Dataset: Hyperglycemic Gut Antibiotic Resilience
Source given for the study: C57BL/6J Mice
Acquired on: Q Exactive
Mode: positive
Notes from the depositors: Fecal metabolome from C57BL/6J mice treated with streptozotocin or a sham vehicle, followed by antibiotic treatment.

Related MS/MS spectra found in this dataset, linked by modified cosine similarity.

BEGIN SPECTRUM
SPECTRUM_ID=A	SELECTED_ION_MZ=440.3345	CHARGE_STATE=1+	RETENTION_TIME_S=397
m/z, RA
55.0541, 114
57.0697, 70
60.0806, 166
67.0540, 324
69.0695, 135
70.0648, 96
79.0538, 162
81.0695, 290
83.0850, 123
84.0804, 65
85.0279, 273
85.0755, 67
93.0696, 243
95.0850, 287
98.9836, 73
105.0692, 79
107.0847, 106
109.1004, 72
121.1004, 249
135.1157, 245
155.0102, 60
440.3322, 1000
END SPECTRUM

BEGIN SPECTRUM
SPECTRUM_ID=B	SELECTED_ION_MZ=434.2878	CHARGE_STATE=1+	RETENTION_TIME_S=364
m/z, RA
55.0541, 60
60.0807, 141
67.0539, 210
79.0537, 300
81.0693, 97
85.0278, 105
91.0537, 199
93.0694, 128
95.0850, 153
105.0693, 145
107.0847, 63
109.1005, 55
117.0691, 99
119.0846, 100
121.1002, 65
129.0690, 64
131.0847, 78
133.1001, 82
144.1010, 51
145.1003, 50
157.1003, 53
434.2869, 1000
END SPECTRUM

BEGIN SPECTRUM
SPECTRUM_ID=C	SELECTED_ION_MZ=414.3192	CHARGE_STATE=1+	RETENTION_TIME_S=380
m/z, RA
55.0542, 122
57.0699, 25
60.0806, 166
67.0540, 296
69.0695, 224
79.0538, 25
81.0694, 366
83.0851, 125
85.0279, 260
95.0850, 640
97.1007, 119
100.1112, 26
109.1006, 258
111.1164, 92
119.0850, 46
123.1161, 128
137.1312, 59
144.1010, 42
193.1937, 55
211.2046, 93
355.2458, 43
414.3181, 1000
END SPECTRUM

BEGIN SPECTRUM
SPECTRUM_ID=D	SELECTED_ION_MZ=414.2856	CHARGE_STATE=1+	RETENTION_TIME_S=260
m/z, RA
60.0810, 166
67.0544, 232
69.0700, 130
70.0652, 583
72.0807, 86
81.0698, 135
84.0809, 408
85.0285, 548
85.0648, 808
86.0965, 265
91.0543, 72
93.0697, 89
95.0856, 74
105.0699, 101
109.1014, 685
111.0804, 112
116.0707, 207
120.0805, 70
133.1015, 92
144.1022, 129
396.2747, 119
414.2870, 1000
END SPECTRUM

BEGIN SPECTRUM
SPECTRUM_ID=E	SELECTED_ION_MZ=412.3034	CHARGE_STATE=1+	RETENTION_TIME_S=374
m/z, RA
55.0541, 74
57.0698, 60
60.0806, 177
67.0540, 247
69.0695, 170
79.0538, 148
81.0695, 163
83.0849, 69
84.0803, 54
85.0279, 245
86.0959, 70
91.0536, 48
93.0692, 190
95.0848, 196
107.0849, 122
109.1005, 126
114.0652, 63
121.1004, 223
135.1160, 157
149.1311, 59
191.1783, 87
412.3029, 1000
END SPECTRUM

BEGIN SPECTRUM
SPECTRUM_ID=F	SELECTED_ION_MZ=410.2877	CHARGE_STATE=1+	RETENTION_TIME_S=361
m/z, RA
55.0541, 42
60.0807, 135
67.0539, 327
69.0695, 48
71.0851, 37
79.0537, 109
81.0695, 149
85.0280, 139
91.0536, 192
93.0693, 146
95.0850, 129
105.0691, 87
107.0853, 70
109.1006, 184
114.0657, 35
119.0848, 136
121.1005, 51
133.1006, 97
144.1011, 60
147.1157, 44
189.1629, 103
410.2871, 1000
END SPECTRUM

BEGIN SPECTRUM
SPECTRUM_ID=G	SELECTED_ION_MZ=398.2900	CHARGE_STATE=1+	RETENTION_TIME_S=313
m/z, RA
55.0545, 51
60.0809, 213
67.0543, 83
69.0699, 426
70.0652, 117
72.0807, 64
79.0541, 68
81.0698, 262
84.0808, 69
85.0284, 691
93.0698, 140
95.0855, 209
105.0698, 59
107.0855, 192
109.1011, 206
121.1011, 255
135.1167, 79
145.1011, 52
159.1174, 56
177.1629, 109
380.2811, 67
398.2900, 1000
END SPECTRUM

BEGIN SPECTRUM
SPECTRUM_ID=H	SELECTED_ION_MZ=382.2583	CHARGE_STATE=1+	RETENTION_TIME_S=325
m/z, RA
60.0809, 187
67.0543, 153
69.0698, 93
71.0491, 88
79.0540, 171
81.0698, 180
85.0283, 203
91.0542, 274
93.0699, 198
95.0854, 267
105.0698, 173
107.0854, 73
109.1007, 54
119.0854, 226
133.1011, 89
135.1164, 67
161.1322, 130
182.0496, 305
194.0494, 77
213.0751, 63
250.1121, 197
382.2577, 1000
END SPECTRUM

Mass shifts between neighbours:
E - F: 2.0157 (+H2)
A - E: 28.0311 (+C2H4)
E - G: 14.0134 (+CH2)
E - H: 30.0451 (+C2H6)
C - F: 4.0315 (+H4)
B - F: 24.0002 (+C2)
D - G: 15.9955 (+O)

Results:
E: Lipid: CAR 16:2;O (C23H41NO5, [M+H]+).
F: Fragments are those of a acylcarnitine. Mass fits CAR 16:3;O, C23H39NO5, as [M+H]+.
A: acylcarnitine; CAR 18:2;O; C25H45NO5; [M+H]+.
G: Fragments are those of a acylcarnitine. Mass fits CAR 15:2;O, C22H39NO5, as [M+H]+.
H: acylcarnitine; CAR 14:3;O; C21H35NO5; [M+H]+.
C: acylcarnitine; CAR 16:1;O; C23H43NO5; [M+H]+.
B: The ion is C25H40NO5+. Confidence 1.00.
D: Lipid: CAR 15:2;O2 (C22H39NO6, [M+H]+).
